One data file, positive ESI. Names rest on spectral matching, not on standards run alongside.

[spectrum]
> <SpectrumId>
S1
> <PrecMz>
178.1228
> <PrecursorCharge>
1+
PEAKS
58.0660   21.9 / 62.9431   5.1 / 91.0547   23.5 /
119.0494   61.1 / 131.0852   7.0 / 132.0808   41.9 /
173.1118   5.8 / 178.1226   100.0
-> The ion is C11H16NO+. Confidence 1.00. RT 2.6 min.
Peak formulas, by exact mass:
  58.0660: C3H8N+
  91.0547: C7H7+ (C4H9NO lost)
  119.0494: C8H7O+ (C3H9N lost)
  131.0852: C10H11+ (CH5NO lost)
  132.0808: C9H10N+ (C2H6O lost)
  178.1226: C11H16NO+ precursor
Structure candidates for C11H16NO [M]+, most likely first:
  trimethyl(phenacyl)azanium, C[N+](C)(C)CC(=O)c1ccccc1 0.26
  (2-formylphenyl)methyl-trimethylazanium, C[N+](C)(C)Cc1ccccc1C=O 0.26
  something else 0.48

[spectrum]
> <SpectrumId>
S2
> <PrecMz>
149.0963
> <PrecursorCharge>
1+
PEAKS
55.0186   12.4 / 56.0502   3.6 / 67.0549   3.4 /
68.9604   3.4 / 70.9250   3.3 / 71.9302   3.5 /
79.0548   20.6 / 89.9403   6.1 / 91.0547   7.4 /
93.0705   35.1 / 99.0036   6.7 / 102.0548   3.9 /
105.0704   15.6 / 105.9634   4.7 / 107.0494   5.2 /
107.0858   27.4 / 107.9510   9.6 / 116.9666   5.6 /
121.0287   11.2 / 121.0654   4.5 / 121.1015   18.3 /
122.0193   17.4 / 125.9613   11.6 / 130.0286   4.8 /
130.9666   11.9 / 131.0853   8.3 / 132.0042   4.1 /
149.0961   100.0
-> The ion is C10H13O+. Confidence 1.00. RT 2.6 min.
Peak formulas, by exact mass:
  55.0186: C3H3O+ (C7H10 lost)
  67.0549: C5H7+ (C5H6O lost)
  79.0548: C6H7+ (C4H6O lost)
  91.0547: C7H7+ (C3H6O lost)
  93.0705: C7H9+ (C3H4O lost)
  105.0704: C8H9+ (C2H4O lost)
  107.0494: C7H7O+ (C3H6 lost)
  107.0858: C8H11+ (C2H2O lost)
  121.0654: C8H9O+ (C2H4 lost)
  121.1015: C9H13+ (CO lost)
  131.0853: C10H11+ (H2O lost)
  149.0961: C10H13O+ precursor
Structure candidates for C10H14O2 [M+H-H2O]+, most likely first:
  4-cyclohexa-1,5-dien-1-ylbutanoic acid, O=C(O)CCCC1=CCCC=C1 0.04
  something else 0.96

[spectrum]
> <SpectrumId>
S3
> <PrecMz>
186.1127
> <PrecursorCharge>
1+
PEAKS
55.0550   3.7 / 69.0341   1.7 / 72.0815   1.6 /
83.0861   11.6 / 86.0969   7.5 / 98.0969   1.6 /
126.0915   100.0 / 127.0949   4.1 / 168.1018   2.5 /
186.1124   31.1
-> The ion is C9H16NO3+. Confidence 0.99. RT 2.6 min.
Peak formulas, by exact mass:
  83.0861: C6H11+
  86.0969: C5H12N+
  126.0915: C7H12NO+ (C2H4O2 lost)
  186.1124: C9H16NO3+ precursor

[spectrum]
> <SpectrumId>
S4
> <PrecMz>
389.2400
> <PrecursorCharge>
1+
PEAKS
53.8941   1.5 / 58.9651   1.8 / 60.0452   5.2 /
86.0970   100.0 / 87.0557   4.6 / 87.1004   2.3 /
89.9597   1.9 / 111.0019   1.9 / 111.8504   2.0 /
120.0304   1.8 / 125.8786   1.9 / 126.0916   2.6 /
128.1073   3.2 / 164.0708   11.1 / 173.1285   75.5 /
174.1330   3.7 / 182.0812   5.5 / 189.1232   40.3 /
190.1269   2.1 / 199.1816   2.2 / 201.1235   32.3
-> Ion C17H33N4O6+, likely [M+H]+ of C17H32N4O6; structure open. Confidence 0.98. RT 2.5 min.
Peak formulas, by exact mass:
  60.0452: C2H6NO+
  86.0970: C5H12N+
  87.0557: C3H7N2O+
  164.0708: C9H10NO2+
  173.1285: C8H17N2O2+
  182.0812: C9H12NO3+
  189.1232: C8H17N2O3+
  201.1235: C9H17N2O3+
Structure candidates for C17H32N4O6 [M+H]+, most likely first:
  CC(C)CC(NC(=O)C(N)CO)C(=O)NC(CC(C)C)C(=O)NCC(=O)O (in silico) 0.12
  CCC(C)C(NC(=O)C(N)CO)C(=O)NC(CC(C)C)C(=O)NCC(=O)O (in silico) 0.03
  something else 0.85

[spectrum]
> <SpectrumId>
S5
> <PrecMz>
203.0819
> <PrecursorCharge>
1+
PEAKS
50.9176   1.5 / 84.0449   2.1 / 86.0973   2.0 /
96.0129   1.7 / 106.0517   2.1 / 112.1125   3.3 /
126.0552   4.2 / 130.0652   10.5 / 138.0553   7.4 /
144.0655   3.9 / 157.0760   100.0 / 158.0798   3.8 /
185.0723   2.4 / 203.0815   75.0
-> The ion is C11H11N2O2+. Confidence 1.00. RT 2.5 min.
Peak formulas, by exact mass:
  126.0552: C6H8NO2+ (C5H3N lost)
  130.0652: C9H8N+ (C2H3NO2 lost)
  138.0553: C7H8NO2+ (C4H3N lost)
  157.0760: C10H9N2+ (CH2O2 lost)
  203.0815: C11H11N2O2+ precursor

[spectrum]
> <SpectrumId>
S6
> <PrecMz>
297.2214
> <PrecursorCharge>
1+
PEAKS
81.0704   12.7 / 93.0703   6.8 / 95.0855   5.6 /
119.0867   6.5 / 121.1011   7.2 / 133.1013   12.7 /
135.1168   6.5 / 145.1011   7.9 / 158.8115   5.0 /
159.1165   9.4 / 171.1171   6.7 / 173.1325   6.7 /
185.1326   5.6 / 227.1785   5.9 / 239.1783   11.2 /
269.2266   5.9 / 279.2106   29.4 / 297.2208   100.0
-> The ion is C21H29O+. Confidence 1.00. RT 2.5 min.
Peak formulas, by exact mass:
  81.0704: C6H9+
  93.0703: C7H9+
  95.0855: C7H11+
  121.1011: C9H13+
  133.1013: C10H13+
  135.1168: C10H15+
  145.1011: C11H13+
  159.1165: C12H15+
  171.1171: C13H15+
  173.1325: C13H17+
  185.1326: C14H17+
  269.2266: C20H29+ (CO lost)
  279.2106: C21H27+ (H2O lost)
  297.2208: C21H29O+ precursor
Structure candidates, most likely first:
  16-Dehydropregnenolone, CC(=O)C1=CCC2C3CC=C4CC(O)CCC4(C)C3CCC12C as [M+H-H2O]+ 0.06
  C=CC1C=C2CC(O)CCC2(C)C2CCC3(C)C(=O)CCC3C12 as [M+H-H2O]+ 0.05
  3alpha-Hydroxytibolone, C#CC1(O)CCC2C3C(C)CC4=C(CCC(O)C4)C3CCC21C as [M+H-H2O]+ 0.05
  C#CCC12CCC3C(CCC4=CC(O)CCC43C)C1CCC2O as [M+H-H2O]+ 0.04
  CC(=O)C1=CCC2C3=CC=C4CCCCC4(C)C3CCC12C as [M+H]+ 0.03
  something else 0.77

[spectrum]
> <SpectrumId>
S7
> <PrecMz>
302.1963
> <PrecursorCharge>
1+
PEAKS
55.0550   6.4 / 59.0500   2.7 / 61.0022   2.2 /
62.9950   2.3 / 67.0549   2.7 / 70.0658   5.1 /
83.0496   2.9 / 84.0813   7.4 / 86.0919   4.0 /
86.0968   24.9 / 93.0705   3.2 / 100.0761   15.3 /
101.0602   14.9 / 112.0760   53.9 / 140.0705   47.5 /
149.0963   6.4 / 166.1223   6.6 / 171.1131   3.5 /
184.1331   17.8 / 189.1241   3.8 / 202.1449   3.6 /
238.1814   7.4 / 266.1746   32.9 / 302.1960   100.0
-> Ion C15H28NO5+, likely [M+H]+ of C15H27NO5; structure open. Confidence 0.91. RT 2.6 min.
Peak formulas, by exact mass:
  55.0550: C4H7+
  59.0500: C3H7O+
  67.0549: C5H7+
  70.0658: C4H8N+
  83.0496: C5H7O+
  84.0813: C5H10N+
  86.0968: C5H12N+
  93.0705: C7H9+
  100.0761: C5H10NO+
  101.0602: C5H9O2+
  112.0760: C6H10NO+
  140.0705: C7H10NO2+
  149.0963: C10H13O+
  166.1223: C10H16NO+
  184.1331: C10H18NO2+
  202.1449: C10H20NO3+
  238.1814: C14H24NO2+ (CH2O2 + H2O lost)
  266.1746: C15H24NO3+ (2 H2O lost)
  302.1960: C15H28NO5+ precursor

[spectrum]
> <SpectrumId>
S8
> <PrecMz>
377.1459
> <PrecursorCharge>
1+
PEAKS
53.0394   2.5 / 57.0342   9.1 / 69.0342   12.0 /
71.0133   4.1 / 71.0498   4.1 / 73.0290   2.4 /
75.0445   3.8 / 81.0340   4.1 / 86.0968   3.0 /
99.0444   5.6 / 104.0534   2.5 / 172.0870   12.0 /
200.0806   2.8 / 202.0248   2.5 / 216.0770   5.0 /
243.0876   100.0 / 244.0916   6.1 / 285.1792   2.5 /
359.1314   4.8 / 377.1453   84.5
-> Neutral formula C17H20N4O6 ([M+H]+); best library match Riboflavin, SMILES Cc1cc2nc3c(O)nc(=O)nc-3n(CC(O)C(O)C(O)CO)c2cc1C. RT 2.5 min.
Peak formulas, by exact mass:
  57.0342: C3H5O+
  69.0342: C4H5O+
  71.0133: C3H3O2+
  71.0498: C4H7O+
  73.0290: C3H5O2+
  75.0445: C3H7O2+
  81.0340: C5H5O+
  99.0444: C5H7O2+
  172.0870: C10H10N3+
  216.0770: C11H10N3O2+
  377.1453: C17H21N4O6+ precursor

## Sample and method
Sample origin: Rattus norvegicus
Acquired on: Q Exactive
Run details: method: C18 reverse phase, positive mode, Q Exactive; extract: methanol-water methanol-water (1:1); time: time point 4; strain: Sprague Dawley; latitude and longitude as deposited: 42.06 N, 87.67 W; treatment: prebiotic diet (GOS and polydextrose); sleep: ad libitum; material: feces
Project: ONR Primary - Stool and Plasma
Repository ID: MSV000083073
